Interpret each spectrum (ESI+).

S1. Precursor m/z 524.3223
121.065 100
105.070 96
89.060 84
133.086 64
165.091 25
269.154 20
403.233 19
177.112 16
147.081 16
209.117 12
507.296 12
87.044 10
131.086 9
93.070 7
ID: Tentative composition C28H46NO8+. It comes off at 9.7 min.
Annotated peaks: 87.044 C4H7O2+; 93.070 C7H9+; 105.070 C8H9+; 121.065 C8H9O+; 131.086 C10H11+; 147.081 C10H11O+; 165.091 C10H13O2+; 209.117 C12H17O3+; 269.154 C18H21O2+; 403.233 C20H35O8+; 507.296 C28H43O8+ (NH3 lost)

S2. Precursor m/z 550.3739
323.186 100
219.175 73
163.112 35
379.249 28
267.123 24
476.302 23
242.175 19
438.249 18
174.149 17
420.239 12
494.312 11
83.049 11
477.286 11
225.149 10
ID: Composition C31H52NO7+; not identified further. It comes off at 10.2 min.
Annotated peaks: 83.049 C5H7O+; 163.112 C11H15O+; 174.149 C9H20NO2+; 219.175 C15H23O+; 225.149 C13H21O3+; 242.175 C13H24NO3+; 267.123 C14H19O5+; 323.186 C18H27O5+; 379.249 C22H35O5+; 420.239 C23H34NO6+; 438.249 C23H36NO7+; 476.302 C27H42NO6+ (C4H10O lost); 477.286 C27H41O7+ (C4H11N lost); 494.312 C27H44NO7+ (C4H8 lost)

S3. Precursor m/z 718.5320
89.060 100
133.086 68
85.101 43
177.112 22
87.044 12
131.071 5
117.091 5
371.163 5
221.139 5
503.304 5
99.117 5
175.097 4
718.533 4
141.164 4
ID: Likely formula C35H72O13 ([M+NH4]+, ion C35H76NO13+). Likely class: Organooxygen compounds. It comes off at 10.5 min.
Possible structures for C35H72O13 [M+NH4]+ (probability): CCCCCCCCCCCOCCOCCOCCOCCOCCOCCOCCOCCOCCOCCOCCOCCO 0.48; something else 0.52
Annotated peaks: 85.101 C6H13+; 87.044 C4H7O2+; 89.060 C4H9O2+; 99.117 C7H15+; 117.091 C6H13O2+; 131.071 C6H11O3+; 133.086 C6H13O3+; 175.097 C8H15O4+; 177.112 C8H17O4+; 221.139 C10H21O5+; 718.533 precursor

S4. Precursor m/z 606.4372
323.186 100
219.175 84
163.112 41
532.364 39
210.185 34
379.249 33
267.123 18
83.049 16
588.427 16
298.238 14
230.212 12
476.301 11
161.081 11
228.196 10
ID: Likely formula C35H59NO7 ([M+H]+, ion C35H60NO7+). It comes off at 10.8 min.
Annotated peaks: 83.049 C5H7O+; 161.081 C7H13O4+; 163.112 C11H15O+; 210.185 C13H24NO+; 219.175 C15H23O+; 228.196 C13H26NO2+; 230.212 C13H28NO2+; 267.123 C14H19O5+; 298.238 C17H32NO3+; 323.186 C18H27O5+; 379.249 C22H35O5+; 476.301 C27H42NO6+; 532.364 C31H50NO6+ (C4H10O lost); 588.427 C35H58NO6+ (H2O lost)

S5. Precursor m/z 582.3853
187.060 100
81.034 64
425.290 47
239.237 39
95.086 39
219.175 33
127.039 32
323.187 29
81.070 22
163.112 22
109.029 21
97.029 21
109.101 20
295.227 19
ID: Likely formula C28H52O11 ([M+NH4]+, ion C28H56NO11+). Likely class: Saccharolipids. It comes off at 10.8 min.
Annotated peaks: 81.034 C5H5O+; 81.070 C6H9+; 95.086 C7H11+; 97.029 C5H5O2+; 109.029 C6H5O2+; 109.101 C8H13+; 127.039 C6H7O3+; 163.112 C11H15O+; 187.060 C8H11O5+; 219.175 C15H23O+; 239.237 C16H31O+; 295.227 C18H31O3+

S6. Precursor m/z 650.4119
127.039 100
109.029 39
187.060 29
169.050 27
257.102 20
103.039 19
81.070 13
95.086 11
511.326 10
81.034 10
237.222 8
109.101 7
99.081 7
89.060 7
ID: Likely formula C32H56O12 ([M+NH4]+, ion C32H60NO12+). Likely class: Saccharolipids. It comes off at 10.8 min.
Annotated peaks: 81.034 C5H5O+; 81.070 C6H9+; 89.060 C4H9O2+; 95.086 C7H11+; 99.081 C6H11O+; 103.039 C4H7O3+; 109.029 C6H5O2+; 109.101 C8H13+; 127.039 C6H7O3+; 169.050 C8H9O4+; 187.060 C8H11O5+; 237.222 C16H29O+; 257.102 C12H17O6+

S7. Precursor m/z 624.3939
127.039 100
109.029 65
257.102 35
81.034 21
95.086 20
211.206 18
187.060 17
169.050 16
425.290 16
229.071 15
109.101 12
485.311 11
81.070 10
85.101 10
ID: Likely formula C30H54O12 ([M+NH4]+, ion C30H58NO12+). Likely class: Saccharolipids. It comes off at 10.9 min.
Annotated peaks: 81.034 C5H5O+; 81.070 C6H9+; 85.101 C6H13+; 95.086 C7H11+; 109.029 C6H5O2+; 109.101 C8H13+; 127.039 C6H7O3+; 169.050 C8H9O4+; 187.060 C8H11O5+; 211.206 C14H27O+; 229.071 C10H13O6+; 257.102 C12H17O6+

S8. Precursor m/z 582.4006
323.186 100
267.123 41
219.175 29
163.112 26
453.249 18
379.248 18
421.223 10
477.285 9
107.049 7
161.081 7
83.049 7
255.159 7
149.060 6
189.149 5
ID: Likely formula C32H52O8 ([M+NH4]+, ion C32H56NO8+). It comes off at 10.9 min.
Annotated peaks: 83.049 C5H7O+; 107.049 C7H7O+; 149.060 C9H9O2+; 161.081 C7H13O4+; 163.112 C11H15O+; 189.149 C10H21O3+; 219.175 C15H23O+; 255.159 C14H23O4+; 267.123 C14H19O5+; 323.186 C18H27O5+; 379.248 C22H35O5+; 453.249 C24H37O8+

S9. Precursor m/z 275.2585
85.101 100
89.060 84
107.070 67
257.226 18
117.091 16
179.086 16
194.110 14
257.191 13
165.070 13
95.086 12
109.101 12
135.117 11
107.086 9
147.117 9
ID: Likely formula C16H34O3 ([M+H]+, ion C16H35O3+). It comes off at 11.0 min.
Annotated peaks: 85.101 C6H13+; 95.086 C7H11+; 107.070 C4H11O3+; 107.086 C8H11+; 109.101 C8H13+; 117.091 C6H13O2+; 135.117 C10H15+

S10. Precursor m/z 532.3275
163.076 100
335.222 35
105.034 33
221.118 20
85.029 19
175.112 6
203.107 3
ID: Composition C30H46NO7+; not identified further. It comes off at 11.0 min.
Annotated peaks: 85.029 C4H5O2+; 105.034 C7H5O+; 163.076 C10H11O2+; 175.112 C12H15O+; 221.118 C13H17O3+; 335.222 C20H31O4+

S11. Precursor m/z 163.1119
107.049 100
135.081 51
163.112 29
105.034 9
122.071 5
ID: Composition C11H15O+; not identified further. May be an in-source fragment. It comes off at 11.0 min.
Annotated peaks: 105.034 C7H5O+ (C4H10 lost); 107.049 C7H7O+ (C4H8 lost); 135.081 C9H11O+ (C2H4 lost); 163.112 precursor

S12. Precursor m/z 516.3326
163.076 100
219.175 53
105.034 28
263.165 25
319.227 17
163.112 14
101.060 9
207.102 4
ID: Tentative composition C30H46NO6+. It comes off at 11.1 min.
Annotated peaks: 101.060 C5H9O2+; 105.034 C7H5O+; 163.076 C10H11O2+; 163.112 C11H15O+; 207.102 C12H15O3+; 219.175 C15H23O+; 263.165 C16H23O3+; 319.227 C20H31O3+

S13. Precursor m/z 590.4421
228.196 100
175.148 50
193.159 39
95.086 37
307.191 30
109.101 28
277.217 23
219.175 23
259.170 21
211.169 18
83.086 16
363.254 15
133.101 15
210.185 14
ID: Tentative composition C35H60NO6+. It comes off at 11.2 min.
Annotated peaks: 83.086 C6H11+; 95.086 C7H11+; 109.101 C8H13+; 133.101 C10H13+; 175.148 C13H19+; 193.159 C13H21O+; 210.185 C13H24NO+; 211.169 C13H23O2+; 219.175 C15H23O+; 228.196 C13H26NO2+; 259.170 C17H23O2+; 277.217 C18H29O2+; 307.191 C18H27O4+; 363.254 C22H35O4+

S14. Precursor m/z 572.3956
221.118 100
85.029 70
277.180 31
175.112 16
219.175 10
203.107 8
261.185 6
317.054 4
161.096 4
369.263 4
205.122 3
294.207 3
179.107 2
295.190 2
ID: Composition C34H54NO6+; not identified further. It comes off at 11.2 min.
Possible structures for C34H50O6 [M+NH4]+ (probability): CC(C)(C)c1cc(CCC(=O)OOC(=O)CCc2cc(C(C)(C)C)c(O)c(C(C)(C)C)c2)cc(C(C)(C)C)c1O 0.18; something else 0.82
Annotated peaks: 85.029 C4H5O2+; 175.112 C12H15O+; 203.107 C13H15O2+; 219.175 C15H23O+; 221.118 C13H17O3+; 261.185 C17H25O2+; 277.180 C17H25O3+

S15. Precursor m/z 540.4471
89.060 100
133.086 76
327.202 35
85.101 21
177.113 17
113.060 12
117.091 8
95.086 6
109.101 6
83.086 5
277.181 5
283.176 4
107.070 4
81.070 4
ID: Likely formula C28H58O8 ([M+NH4]+, ion C28H62NO8+). Likely class: Organooxygen compounds. It comes off at 11.2 min.
Possible structures for C28H58O8 [M+NH4]+ (probability): CCCCCCCCCCCCCCOCCOCCOCCOCCOCCOCCOCCO 0.52; something else 0.48
Annotated peaks: 83.086 C6H11+; 85.101 C6H13+; 95.086 C7H11+; 107.070 C4H11O3+; 109.101 C8H13+; 113.060 C6H9O2+; 117.091 C6H13O2+; 277.181 C17H25O3+; 283.176 C12H27O7+; 327.202 C14H31O8+

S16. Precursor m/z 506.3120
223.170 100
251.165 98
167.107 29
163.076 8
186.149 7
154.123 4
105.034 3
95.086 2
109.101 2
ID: Tentative composition C28H44NO7+. It comes off at 11.3 min.
Annotated peaks: 163.076 C10H11O2+; 167.107 C10H15O2+; 186.149 C10H20NO2+; 223.170 C14H23O2+; 251.165 C15H23O3+

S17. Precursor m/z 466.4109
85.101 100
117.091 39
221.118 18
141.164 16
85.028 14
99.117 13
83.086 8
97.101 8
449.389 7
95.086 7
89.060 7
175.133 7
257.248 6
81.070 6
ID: Likely formula C25H52O6 ([M+NH4]+, ion C25H56NO6+). Likely class: Organooxygen compounds. It comes off at 11.5 min.
Possible structures for C25H52O6 [M+NH4]+ (probability): CCCCCCCCCCOCC(C)OCC(C)OCC(C)OCC(C)OCC(C)O (in silico) 0.19; CCCCCCCCCCOC(C)COC(C)COC(C)COC(C)COC(C)CO 0.04; something else 0.77
Annotated peaks: 81.070 C6H9+; 83.086 C6H11+; 85.028 C4H5O2+; 85.101 C6H13+; 95.086 C7H11+; 97.101 C7H13+; 99.117 C7H15+; 117.091 C6H13O2+; 141.164 C10H21+; 175.133 C9H19O3+

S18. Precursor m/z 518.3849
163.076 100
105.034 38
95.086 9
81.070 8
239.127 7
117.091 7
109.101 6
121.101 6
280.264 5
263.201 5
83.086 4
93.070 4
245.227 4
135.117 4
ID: Tentative composition C31H52NO5+. It comes off at 11.5 min.
Annotated peaks: 81.070 C6H9+; 83.086 C6H11+; 93.070 C7H9+; 95.086 C7H11+; 105.034 C7H5O+; 109.101 C8H13+; 117.091 C6H13O2+; 121.101 C9H13+; 163.076 C10H11O2+; 239.127 C13H19O4+; 263.201 C17H27O2+; 280.264 C18H34NO+

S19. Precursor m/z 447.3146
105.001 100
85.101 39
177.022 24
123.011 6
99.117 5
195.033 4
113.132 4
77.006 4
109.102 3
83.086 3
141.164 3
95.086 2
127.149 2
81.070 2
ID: Likely formula C24H46O5S ([M+H]+, ion C24H47O5S+). It comes off at 11.7 min.
Annotated peaks: 77.006 C2H5OS+; 85.101 C6H13+; 99.117 C7H15+; 105.001 C3H5O2S+; 113.132 C8H17+; 123.011 C3H7O3S+; 177.022 C6H9O4S+; 195.033 C6H11O5S+

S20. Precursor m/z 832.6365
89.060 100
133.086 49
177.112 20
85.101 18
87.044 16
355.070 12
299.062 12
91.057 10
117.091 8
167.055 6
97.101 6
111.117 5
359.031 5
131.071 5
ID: Likely formula C42H86O14 ([M+NH4]+, ion C42H90NO14+). Likely class: Organooxygen compounds. It comes off at 11.8 min.
Possible structures for C42H86O14 [M+NH4]+ (probability): CCCCCCCCCCCCCCCCOCCOCCOCCOCCOCCOCCOCCOCCOCCOCCOCCOCCOCCO 0.30; something else 0.70
Annotated peaks: 85.101 C6H13+; 87.044 C4H7O2+; 89.060 C4H9O2+; 97.101 C7H13+; 111.117 C8H15+; 117.091 C6H13O2+; 131.071 C6H11O3+; 133.086 C6H13O3+; 167.055 C5H11O6+; 177.112 C8H17O4+; 299.062 C9H15O11+

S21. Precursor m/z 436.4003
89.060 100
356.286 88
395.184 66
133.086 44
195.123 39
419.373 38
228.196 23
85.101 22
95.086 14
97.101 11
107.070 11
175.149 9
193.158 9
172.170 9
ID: Composition C24H54NO5+; not identified further. Likely class: Organooxygen compounds. It comes off at 11.9 min.
Annotated peaks: 85.101 C6H13+; 95.086 C7H11+; 97.101 C7H13+; 107.070 C4H11O3+; 172.170 C10H22NO+; 175.149 C13H19+; 193.158 C13H21O+; 195.123 C8H19O5+; 228.196 C13H26NO2+; 419.373 C24H51O5+ (NH3 lost)

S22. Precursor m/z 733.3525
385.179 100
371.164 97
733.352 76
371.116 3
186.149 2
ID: Not annotated. It comes off at 12.0 min.

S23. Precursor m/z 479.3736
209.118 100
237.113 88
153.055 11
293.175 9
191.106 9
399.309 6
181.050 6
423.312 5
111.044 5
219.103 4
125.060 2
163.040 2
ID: Tentative composition C29H51O5+. It comes off at 12.2 min.
Annotated peaks: 111.044 C6H7O2+; 153.055 C8H9O3+; 181.050 C9H9O4+; 191.106 C12H15O2+; 209.118 C12H17O3+; 237.113 C13H17O4+; 293.175 C17H25O4+; 423.312 C25H43O5+ (C4H8 lost)

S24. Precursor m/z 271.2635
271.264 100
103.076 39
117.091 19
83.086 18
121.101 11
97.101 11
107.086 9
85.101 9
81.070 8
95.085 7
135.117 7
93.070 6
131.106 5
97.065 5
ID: Likely formula C17H34O2 ([M+H]+, ion C17H35O2+). It comes off at 12.2 min.
Annotated peaks: 81.070 C6H9+; 83.086 C6H11+; 85.101 C6H13+; 93.070 C7H9+; 95.085 C7H11+; 97.065 C6H9O+; 97.101 C7H13+; 103.076 C5H11O2+; 107.086 C8H11+; 117.091 C6H13O2+; 121.101 C9H13+; 131.106 C7H15O2+; 135.117 C10H15+; 271.264 precursor

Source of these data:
Source given for the study: environmental samples
MS platform: Q Exactive
Run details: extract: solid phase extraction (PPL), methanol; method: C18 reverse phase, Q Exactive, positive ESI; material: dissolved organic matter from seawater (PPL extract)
Data set: Lab ETNP 2017 and 2018
Tags: DOM, marine metabolomes
